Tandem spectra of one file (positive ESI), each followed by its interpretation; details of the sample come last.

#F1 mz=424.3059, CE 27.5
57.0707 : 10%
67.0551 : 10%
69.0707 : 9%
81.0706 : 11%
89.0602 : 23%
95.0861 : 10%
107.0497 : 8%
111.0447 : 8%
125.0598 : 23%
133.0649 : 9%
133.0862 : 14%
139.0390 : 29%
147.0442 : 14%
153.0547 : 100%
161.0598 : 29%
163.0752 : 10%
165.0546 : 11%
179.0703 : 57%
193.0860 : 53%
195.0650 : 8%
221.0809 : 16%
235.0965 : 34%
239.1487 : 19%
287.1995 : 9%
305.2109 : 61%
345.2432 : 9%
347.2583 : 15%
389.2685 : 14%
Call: Ion formula C24H42NO5+; adduct and structure open. (p = 0.91).
Peak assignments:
  389.2685 C24H37O4+ (H2O + NH3 lost)
  347.2583 C22H35O3+ (C2H7NO2 lost)
  345.2432 C22H33O3+ (C2H9NO2 lost)
  305.2109 C19H29O3+ (C5H13NO2 lost)
  221.0809 C12H13O4+
  195.0650 C10H11O4+
  193.0860 C11H13O3+
  179.0703 C10H11O3+
  165.0546 C9H9O3+
  163.0752 C10H11O2+
  161.0598 C10H9O2+
  153.0547 C8H9O3+
  147.0442 C9H7O2+
  139.0390 C7H7O3+
  133.0649 C9H9O+
  125.0598 C7H9O2+
  111.0447 C6H7O2+
  107.0497 C7H7O+
  95.0861 C7H11+
  81.0706 C6H9+
  69.0707 C5H9+
  67.0551 C5H7+
  57.0707 C4H9+

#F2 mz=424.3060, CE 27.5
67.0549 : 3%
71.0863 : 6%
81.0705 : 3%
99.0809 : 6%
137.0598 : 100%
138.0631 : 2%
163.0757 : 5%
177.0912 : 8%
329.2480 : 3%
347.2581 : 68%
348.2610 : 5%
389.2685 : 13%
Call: Likely formula C24H38O5 ([M+NH4]+, ion C24H42NO5+). (p = 1.00).
Peak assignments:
  389.2685 C24H37O4+ (H2O + NH3 lost)
  347.2581 C22H35O3+ (C2H7NO2 lost)
  177.0912 C11H13O2+
  163.0757 C10H11O2+
  137.0598 C8H9O2+
  99.0809 C6H11O+
  71.0863 C5H11+

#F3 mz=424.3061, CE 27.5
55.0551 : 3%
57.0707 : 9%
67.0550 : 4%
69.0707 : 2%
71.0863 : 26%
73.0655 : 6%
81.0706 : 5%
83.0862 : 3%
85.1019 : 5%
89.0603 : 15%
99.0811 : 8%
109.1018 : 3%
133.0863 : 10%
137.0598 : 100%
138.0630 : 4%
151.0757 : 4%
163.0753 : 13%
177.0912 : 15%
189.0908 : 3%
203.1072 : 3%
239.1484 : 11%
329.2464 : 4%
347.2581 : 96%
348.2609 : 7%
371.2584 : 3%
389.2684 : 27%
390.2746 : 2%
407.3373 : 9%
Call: Likely formula C24H38O5 ([M+NH4]+, ion C24H42NO5+). (p = 0.98).
Peak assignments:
  389.2684 C24H37O4+ (H2O + NH3 lost)
  347.2581 C22H35O3+ (C2H7NO2 lost)
  177.0912 C11H13O2+
  163.0753 C10H11O2+
  151.0757 C9H11O2+
  137.0598 C8H9O2+
  99.0811 C6H11O+
  85.1019 C6H13+
  81.0706 C6H9+
  73.0655 C4H9O+
  71.0863 C5H11+
  57.0707 C4H9+

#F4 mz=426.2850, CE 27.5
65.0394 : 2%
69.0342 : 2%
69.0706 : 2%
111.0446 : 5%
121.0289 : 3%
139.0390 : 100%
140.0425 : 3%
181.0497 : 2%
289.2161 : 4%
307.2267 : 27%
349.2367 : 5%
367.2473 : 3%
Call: Likely formula C23H36O6 ([M+NH4]+, ion C23H40NO6+). (p = 0.98).
Peak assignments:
  349.2367 C21H33O4+ (C2H7NO2 lost)
  307.2267 C19H31O3+ (C4H9NO3 lost)
  139.0390 C7H7O3+
  111.0446 C6H7O2+

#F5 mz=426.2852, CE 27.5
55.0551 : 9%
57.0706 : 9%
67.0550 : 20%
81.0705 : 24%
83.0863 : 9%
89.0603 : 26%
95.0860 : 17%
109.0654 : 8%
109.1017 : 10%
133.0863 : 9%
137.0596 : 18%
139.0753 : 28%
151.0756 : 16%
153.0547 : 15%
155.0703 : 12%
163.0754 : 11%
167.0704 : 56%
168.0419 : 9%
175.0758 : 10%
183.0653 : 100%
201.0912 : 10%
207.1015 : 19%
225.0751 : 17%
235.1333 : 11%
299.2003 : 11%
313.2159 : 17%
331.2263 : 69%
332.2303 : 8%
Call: Ion formula C23H40NO6+; adduct and structure open. (p = 0.91).
Peak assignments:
  331.2263 C21H31O3+ (C2H9NO3 lost)
  313.2159 C21H29O2+ (C2H11NO4 lost)
  299.2003 C20H27O2+ (C3H13NO4 lost)
  235.1333 C14H19O3+ (C9H21NO3 lost)
  225.0751 C11H13O5+
  207.1015 C12H15O3+
  201.0912 C13H13O2+
  183.0653 C9H11O4+
  175.0758 C11H11O2+
  167.0704 C9H11O3+
  163.0754 C10H11O2+
  155.0703 C8H11O3+
  153.0547 C8H9O3+
  151.0756 C9H11O2+
  139.0753 C8H11O2+
  137.0596 C8H9O2+
  109.1017 C8H13+
  109.0654 C7H9O+
  95.0860 C7H11+
  83.0863 C6H11+
  81.0705 C6H9+
  67.0550 C5H7+
  57.0706 C4H9+
  55.0551 C4H7+

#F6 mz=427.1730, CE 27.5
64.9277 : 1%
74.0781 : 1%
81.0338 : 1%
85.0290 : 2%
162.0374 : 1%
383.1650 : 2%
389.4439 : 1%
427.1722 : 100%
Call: No annotation.

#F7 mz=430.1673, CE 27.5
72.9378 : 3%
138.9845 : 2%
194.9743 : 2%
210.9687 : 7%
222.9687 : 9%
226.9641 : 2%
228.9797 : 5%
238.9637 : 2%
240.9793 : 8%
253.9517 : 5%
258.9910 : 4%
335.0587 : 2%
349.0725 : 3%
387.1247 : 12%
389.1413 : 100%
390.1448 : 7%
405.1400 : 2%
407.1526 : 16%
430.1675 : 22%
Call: Unassigned.

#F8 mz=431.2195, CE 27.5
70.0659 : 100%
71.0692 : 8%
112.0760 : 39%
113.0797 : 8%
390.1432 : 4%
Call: No confident match or formula.

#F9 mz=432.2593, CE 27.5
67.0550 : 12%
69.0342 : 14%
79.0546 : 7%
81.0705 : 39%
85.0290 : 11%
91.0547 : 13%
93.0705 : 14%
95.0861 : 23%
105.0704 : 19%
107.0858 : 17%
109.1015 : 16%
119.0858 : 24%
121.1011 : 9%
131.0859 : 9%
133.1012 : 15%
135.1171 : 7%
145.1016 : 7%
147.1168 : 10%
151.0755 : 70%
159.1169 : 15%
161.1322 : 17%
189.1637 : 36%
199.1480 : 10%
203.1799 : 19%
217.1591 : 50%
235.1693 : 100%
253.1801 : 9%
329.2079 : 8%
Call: Likely formula C21H34O8 ([M+NH4]+, ion C21H38NO8+). (p = 0.96).
Peak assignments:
  253.1801 C15H25O3+ (C6H13NO5 lost)
  235.1693 C15H23O2+ (C6H15NO6 lost)
  217.1591 C15H21O+
  203.1799 C15H23+
  199.1480 C15H19+
  189.1637 C14H21+
  161.1322 C12H17+
  159.1169 C12H15+
  151.0755 C9H11O2+
  147.1168 C11H15+
  145.1016 C11H13+
  135.1171 C10H15+
  133.1012 C10H13+
  131.0859 C10H11+
  121.1011 C9H13+
  119.0858 C9H11+
  109.1015 C8H13+
  107.0858 C8H11+
  105.0704 C8H9+
  95.0861 C7H11+
  93.0705 C7H9+
  91.0547 C7H7+
  85.0290 C4H5O2+
  81.0705 C6H9+
  79.0546 C6H7+
  69.0342 C4H5O+
  67.0550 C5H7+

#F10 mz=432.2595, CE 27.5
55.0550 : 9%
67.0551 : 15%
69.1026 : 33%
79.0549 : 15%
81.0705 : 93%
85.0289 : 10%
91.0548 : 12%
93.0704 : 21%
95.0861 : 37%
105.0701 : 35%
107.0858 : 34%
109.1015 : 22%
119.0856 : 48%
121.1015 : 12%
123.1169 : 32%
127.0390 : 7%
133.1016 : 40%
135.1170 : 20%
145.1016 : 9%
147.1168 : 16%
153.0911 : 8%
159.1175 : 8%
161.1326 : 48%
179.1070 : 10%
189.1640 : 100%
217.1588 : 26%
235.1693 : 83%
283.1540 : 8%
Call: Likely formula C21H34O8 ([M+NH4]+, ion C21H38NO8+). (p = 0.98).
Peak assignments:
  283.1540 C15H23O5+ (C6H15NO3 lost)
  235.1693 C15H23O2+ (C6H15NO6 lost)
  217.1588 C15H21O+
  189.1640 C14H21+
  179.1070 C11H15O2+
  161.1326 C12H17+
  159.1175 C12H15+
  153.0911 C9H13O2+
  147.1168 C11H15+
  145.1016 C11H13+
  135.1170 C10H15+
  133.1016 C10H13+
  127.0390 C6H7O3+
  123.1169 C9H15+
  121.1015 C9H13+
  119.0856 C9H11+
  109.1015 C8H13+
  107.0858 C8H11+
  105.0701 C8H9+
  95.0861 C7H11+
  93.0704 C7H9+
  91.0548 C7H7+
  85.0289 C4H5O2+
  81.0705 C6H9+
  79.0549 C6H7+
  67.0551 C5H7+
  55.0550 C4H7+

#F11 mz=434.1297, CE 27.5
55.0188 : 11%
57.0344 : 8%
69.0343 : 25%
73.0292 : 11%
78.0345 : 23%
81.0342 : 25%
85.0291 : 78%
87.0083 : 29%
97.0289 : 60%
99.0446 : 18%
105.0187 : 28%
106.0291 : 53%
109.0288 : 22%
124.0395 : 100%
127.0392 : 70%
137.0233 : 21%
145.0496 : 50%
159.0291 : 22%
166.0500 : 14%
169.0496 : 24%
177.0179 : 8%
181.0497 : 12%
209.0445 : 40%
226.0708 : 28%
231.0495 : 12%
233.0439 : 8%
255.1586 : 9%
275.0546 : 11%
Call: Ion formula C17H24NO12+; adduct and structure open. (p = 0.99).
Peak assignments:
  275.0546 C14H11O6+ (C3H13NO6 lost)
  255.1586 C14H23O4+ (C3HNO8 lost)
  233.0439 C12H9O5+
  231.0495 C9H11O7+
  226.0708 C10H12NO5+
  209.0445 C10H9O5+
  181.0497 C9H9O4+
  177.0179 C9H5O4+
  169.0496 C8H9O4+
  166.0500 C8H8NO3+
  159.0291 C6H7O5+
  145.0496 C6H9O4+
  137.0233 C7H5O3+
  127.0392 C6H7O3+
  109.0288 C6H5O2+
  105.0187 C3H5O4+
  99.0446 C5H7O2+
  97.0289 C5H5O2+
  87.0083 C3H3O3+
  85.0291 C4H5O2+
  81.0342 C5H5O+
  73.0292 C3H5O2+
  69.0343 C4H5O+
  57.0344 C3H5O+
  55.0188 C3H3O+

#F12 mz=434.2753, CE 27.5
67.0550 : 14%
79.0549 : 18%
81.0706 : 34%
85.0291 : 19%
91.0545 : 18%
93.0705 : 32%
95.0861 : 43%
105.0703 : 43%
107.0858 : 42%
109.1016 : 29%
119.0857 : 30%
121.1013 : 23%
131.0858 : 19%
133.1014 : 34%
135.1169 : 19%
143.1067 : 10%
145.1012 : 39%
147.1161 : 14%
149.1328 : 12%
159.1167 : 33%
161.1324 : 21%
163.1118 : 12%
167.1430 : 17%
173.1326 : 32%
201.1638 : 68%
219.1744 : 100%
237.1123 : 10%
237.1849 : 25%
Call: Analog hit: a known compound | CC(=O)CCC1=C(C)C(OC2OC(CO)C(O)C(O)C2O)C(O)CC1(C)C | [M+NH4]+ | delta +28.0313 | +C2H4. (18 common, 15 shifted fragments) Formula C21H36O8, [M+NH4]+. The formula is firmer than the structure.
Peak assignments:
  237.1849 C15H25O2+ (C6H15NO6 lost)
  219.1744 C15H23O+
  201.1638 C15H21+
  173.1326 C13H17+
  163.1118 C11H15O+
  161.1324 C12H17+
  159.1167 C12H15+
  149.1328 C11H17+
  147.1161 C11H15+
  145.1012 C11H13+
  135.1169 C10H15+
  133.1014 C10H13+
  131.0858 C10H11+
  121.1013 C9H13+
  119.0857 C9H11+
  109.1016 C8H13+
  107.0858 C8H11+
  105.0703 C8H9+
  95.0861 C7H11+
  93.0705 C7H9+
  91.0545 C7H7+
  85.0291 C4H5O2+
  81.0706 C6H9+
  79.0549 C6H7+
  67.0550 C5H7+

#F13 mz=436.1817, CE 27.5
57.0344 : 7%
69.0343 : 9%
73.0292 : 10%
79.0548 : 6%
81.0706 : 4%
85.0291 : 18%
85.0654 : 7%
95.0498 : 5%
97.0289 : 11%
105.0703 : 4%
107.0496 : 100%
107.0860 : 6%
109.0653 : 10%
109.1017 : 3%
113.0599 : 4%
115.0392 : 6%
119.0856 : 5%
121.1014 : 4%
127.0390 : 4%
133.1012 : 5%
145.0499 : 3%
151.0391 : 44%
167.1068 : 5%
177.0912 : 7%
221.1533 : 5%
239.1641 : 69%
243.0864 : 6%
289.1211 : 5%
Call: Likely formula C18H26O11 ([M+NH4]+, ion C18H30NO11+). (p = 1.00).
Peak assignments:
  243.0864 C11H15O6+ (C7H15NO5 lost)
  239.1641 C14H23O3+ (C4H7NO8 lost)
  221.1533 C14H21O2+
  177.0912 C11H13O2+
  167.1068 C10H15O2+
  151.0391 C8H7O3+
  133.1012 C10H13+
  119.0856 C9H11+
  115.0392 C5H7O3+
  113.0599 C6H9O2+
  109.0653 C7H9O+
  107.0860 C8H11+
  107.0496 C7H7O+
  97.0289 C5H5O2+
  95.0498 C6H7O+
  85.0654 C5H9O+
  85.0291 C4H5O2+
  81.0706 C6H9+
  79.0548 C6H7+
  73.0292 C3H5O2+
  69.0343 C4H5O+
  57.0344 C3H5O+

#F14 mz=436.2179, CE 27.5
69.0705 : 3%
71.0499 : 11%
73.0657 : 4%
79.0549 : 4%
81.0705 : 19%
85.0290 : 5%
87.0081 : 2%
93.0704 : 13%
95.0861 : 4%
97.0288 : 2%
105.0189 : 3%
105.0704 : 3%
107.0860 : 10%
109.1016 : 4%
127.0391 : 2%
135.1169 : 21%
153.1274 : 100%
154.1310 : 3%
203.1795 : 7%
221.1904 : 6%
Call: Likely formula C19H30O10 ([M+NH4]+, ion C19H34NO10+). (p = 0.99).
Peak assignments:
  221.1904 C15H25O+
  203.1795 C15H23+
  153.1274 C10H17O+
  135.1169 C10H15+
  107.0860 C8H11+
  93.0704 C7H9+
  85.0290 C4H5O2+
  81.0705 C6H9+
  79.0549 C6H7+
  71.0499 C4H7O+

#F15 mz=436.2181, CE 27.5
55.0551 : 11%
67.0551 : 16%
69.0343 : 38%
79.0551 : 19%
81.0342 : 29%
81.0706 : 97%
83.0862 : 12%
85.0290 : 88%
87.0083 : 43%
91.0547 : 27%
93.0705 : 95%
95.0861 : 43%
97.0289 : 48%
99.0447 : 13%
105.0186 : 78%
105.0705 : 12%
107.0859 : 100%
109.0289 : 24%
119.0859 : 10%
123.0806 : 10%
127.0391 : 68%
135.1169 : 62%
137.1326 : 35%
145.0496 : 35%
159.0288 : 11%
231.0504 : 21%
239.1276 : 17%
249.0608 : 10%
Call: Likely formula C19H30O10 ([M+NH4]+, ion C19H34NO10+). (p = 0.98).
Peak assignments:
  249.0608 C9H13O8+ (C10H21NO2 lost)
  239.1276 C13H19O4+ (C6H15NO6 lost)
  231.0504 C9H11O7+
  159.0288 C6H7O5+
  145.0496 C6H9O4+
  137.1326 C10H17+
  135.1169 C10H15+
  127.0391 C6H7O3+
  123.0806 C8H11O+
  119.0859 C9H11+
  109.0289 C6H5O2+
  107.0859 C8H11+
  105.0705 C8H9+
  105.0186 C3H5O4+
  99.0447 C5H7O2+
  97.0289 C5H5O2+
  95.0861 C7H11+
  93.0705 C7H9+
  91.0547 C7H7+
  87.0083 C3H3O3+
  85.0290 C4H5O2+
  83.0862 C6H11+
  81.0706 C6H9+
  81.0342 C5H5O+
  79.0551 C6H7+
  69.0343 C4H5O+
  67.0551 C5H7+
  55.0551 C4H7+
Structure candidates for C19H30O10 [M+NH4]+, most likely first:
  CC(C)C1=CC(OC2OC(COC(=O)CC(=O)O)C(O)C(O)C2O)C(C)(O)CC1: 9%
  CC(C)C1=C(OC2OC(COC(=O)CC(=O)O)C(O)C(O)C2O)CC(C)(O)CC1: 6%
  not listed: 85%

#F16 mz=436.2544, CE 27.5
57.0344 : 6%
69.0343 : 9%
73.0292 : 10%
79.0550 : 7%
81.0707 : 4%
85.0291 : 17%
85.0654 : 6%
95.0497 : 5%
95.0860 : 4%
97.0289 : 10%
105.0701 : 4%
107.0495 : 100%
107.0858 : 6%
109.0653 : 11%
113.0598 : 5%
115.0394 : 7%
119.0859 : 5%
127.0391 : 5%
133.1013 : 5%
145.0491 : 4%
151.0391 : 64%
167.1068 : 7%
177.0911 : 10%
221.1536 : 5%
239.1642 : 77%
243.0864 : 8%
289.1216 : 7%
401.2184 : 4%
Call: Likely formula C20H34O9 ([M+NH4]+, ion C20H38NO9+). (p = 0.97).
Peak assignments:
  401.2184 C20H33O8+ (H2O + NH3 lost)
  239.1642 C14H23O3+ (C6H15NO6 lost)
  221.1536 C14H21O2+
  177.0911 C11H13O2+
  167.1068 C10H15O2+
  151.0391 C8H7O3+
  133.1013 C10H13+
  127.0391 C6H7O3+
  119.0859 C9H11+
  115.0394 C5H7O3+
  113.0598 C6H9O2+
  109.0653 C7H9O+
  107.0858 C8H11+
  107.0495 C7H7O+
  105.0701 C8H9+
  97.0289 C5H5O2+
  95.0497 C6H7O+
  85.0654 C5H9O+
  85.0291 C4H5O2+
  79.0550 C6H7+
  73.0292 C3H5O2+
  69.0343 C4H5O+
  57.0344 C3H5O+

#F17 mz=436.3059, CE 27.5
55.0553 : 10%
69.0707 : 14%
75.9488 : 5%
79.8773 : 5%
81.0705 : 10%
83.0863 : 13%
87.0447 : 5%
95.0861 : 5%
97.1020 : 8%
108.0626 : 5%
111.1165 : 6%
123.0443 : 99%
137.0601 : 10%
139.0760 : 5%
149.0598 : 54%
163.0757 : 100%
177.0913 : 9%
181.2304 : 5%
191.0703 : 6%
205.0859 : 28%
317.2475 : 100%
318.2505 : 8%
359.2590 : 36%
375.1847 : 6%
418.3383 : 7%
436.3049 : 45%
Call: Likely formula C25H38O5 ([M+NH4]+, ion C25H42NO5+). (p = 0.98).
Peak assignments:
  436.3049 C25H42NO5+ precursor
  359.2590 C23H35O3+ (C2H7NO2 lost)
  317.2475 C21H33O2+ (C4H9NO3 lost)
  205.0859 C12H13O3+
  191.0703 C11H11O3+
  177.0913 C11H13O2+
  163.0757 C10H11O2+
  149.0598 C9H9O2+
  139.0760 C8H11O2+
  137.0601 C8H9O2+
  123.0443 C7H7O2+
  111.1165 C8H15+
  97.1020 C7H13+
  95.0861 C7H11+
  87.0447 C4H7O2+
  83.0863 C6H11+
  81.0705 C6H9+
  69.0707 C5H9+

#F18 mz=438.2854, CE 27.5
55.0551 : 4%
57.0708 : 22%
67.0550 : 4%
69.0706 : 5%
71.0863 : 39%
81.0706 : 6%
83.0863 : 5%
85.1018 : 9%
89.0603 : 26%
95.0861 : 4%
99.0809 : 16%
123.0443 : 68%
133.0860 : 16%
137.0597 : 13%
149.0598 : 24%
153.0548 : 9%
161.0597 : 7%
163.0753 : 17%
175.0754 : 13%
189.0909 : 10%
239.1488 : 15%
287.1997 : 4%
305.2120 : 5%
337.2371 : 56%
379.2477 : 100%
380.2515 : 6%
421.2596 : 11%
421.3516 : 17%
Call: Likely formula C24H36O6 ([M+NH4]+, ion C24H40NO6+). (p = 0.94).
Peak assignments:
  421.2596 C24H37O6+ (NH3 lost)
  379.2477 C22H35O5+ (C2H5NO lost)
  337.2371 C20H33O4+ (C4H7NO2 lost)
  305.2120 C19H29O3+ (C5H11NO3 lost)
  287.1997 C19H27O2+ (C5H13NO4 lost)
  239.1488 C10H23O6+ (C14H17N lost)
  189.0909 C12H13O2+
  175.0754 C11H11O2+
  163.0753 C10H11O2+
  161.0597 C10H9O2+
  153.0548 C8H9O3+
  149.0598 C9H9O2+
  137.0597 C8H9O2+
  123.0443 C7H7O2+
  99.0809 C6H11O+
  95.0861 C7H11+
  85.1018 C6H13+
  83.0863 C6H11+
  81.0706 C6H9+
  71.0863 C5H11+
  69.0706 C5H9+
  67.0550 C5H7+
  57.0708 C4H9+
Structure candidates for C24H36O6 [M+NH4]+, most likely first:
  CCCCCCCCCCCCCC1=C(OC(C)=O)C(=O)C(C)=C(OC(C)=O)C1=O: 20%
  CCCCCC(=O)CCCCCCCc1cc(OC(C)=O)cc(OC)c1OC(C)=O (in silico): 11%
  not listed: 69%

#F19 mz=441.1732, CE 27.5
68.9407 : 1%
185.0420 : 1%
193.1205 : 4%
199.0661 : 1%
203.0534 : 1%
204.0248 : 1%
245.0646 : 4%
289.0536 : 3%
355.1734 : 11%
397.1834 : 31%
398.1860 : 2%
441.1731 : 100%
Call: Likely formula C19H30O10 ([M+Na]+, ion C19H30NaO10+). (p = 0.98).
Peak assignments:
  441.1731 C19H30NaO10+ precursor
  397.1834 C18H30NaO8+ (CO2 lost)
  355.1734 C16H28NaO7+ (C3H2O3 lost)
  289.0536 C9H14NaO9+ (C10H16O lost)
  193.1205 C10H18NaO2+

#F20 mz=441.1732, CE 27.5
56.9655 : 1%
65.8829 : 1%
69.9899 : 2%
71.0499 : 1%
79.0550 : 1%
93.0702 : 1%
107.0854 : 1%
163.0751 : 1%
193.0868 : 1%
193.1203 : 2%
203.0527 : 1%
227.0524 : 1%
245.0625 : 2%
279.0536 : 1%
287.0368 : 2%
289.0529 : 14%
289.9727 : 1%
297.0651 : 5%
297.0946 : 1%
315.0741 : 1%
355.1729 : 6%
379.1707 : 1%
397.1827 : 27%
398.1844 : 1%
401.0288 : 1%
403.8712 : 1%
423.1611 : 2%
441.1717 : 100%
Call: Likely formula C19H30O10 ([M+Na]+, ion C19H30NaO10+). (p = 0.95).
Peak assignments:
  441.1717 C19H30NaO10+ precursor
  397.1827 C18H30NaO8+ (CO2 lost)
  355.1729 C16H28NaO7+ (C3H2O3 lost)
  289.0529 C9H14NaO9+ (C10H16O lost)
  287.0368 C9H12NaO9+ (C10H18O lost)
  245.0625 C8H14NaO7+ (C11H16O3 lost)
  227.0524 C8H12NaO6+
  193.1203 C10H18NaO2+
Structure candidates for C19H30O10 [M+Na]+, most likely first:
  CC(C)C1=CC(OC2OC(COC(=O)CC(=O)O)C(O)C(O)C2O)C(C)(O)CC1: 12%
  C=CC(C)(O)CCC=C(C)COC1OC(COC(=O)CC(=O)O)C(O)C(O)C1O (in silico): 8%
  not listed: 80%

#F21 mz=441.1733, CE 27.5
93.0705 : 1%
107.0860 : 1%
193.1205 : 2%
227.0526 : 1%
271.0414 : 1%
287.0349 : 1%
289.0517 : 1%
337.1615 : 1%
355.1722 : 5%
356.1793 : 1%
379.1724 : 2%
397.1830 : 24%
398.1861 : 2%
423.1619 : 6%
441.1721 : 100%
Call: Likely formula C19H30O10 ([M+Na]+, ion C19H30NaO10+). (p = 0.90).
Peak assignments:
  441.1721 C19H30NaO10+ precursor
  423.1619 C19H28NaO9+ (H2O lost)
  397.1830 C18H30NaO8+ (CO2 lost)
  379.1724 C18H28NaO7+ (CH2O3 lost)
  355.1722 C16H28NaO7+ (C3H2O3 lost)
  337.1615 C16H26NaO6+ (C3H4O4 lost)
  227.0526 C8H12NaO6+
  193.1205 C10H18NaO2+

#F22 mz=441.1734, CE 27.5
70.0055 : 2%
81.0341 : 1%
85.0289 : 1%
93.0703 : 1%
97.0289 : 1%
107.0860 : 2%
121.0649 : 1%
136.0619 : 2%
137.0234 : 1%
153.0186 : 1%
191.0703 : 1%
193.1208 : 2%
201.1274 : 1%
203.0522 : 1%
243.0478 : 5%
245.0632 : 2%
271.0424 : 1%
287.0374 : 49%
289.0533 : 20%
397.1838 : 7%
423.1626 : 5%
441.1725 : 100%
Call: Likely formula C19H30O10 ([M+Na]+, ion C19H30NaO10+). (p = 0.97).
Peak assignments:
  441.1725 C19H30NaO10+ precursor
  423.1626 C19H28NaO9+ (H2O lost)
  397.1838 C18H30NaO8+ (CO2 lost)
  289.0533 C9H14NaO9+ (C10H16O lost)
  287.0374 C9H12NaO9+ (C10H18O lost)
  245.0632 C8H14NaO7+ (C11H16O3 lost)
  243.0478 C8H12NaO7+ (C11H18O3 lost)
  193.1208 C10H18NaO2+

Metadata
Study organism: Ardisia japonica
Instrument: Q Exactive
Title: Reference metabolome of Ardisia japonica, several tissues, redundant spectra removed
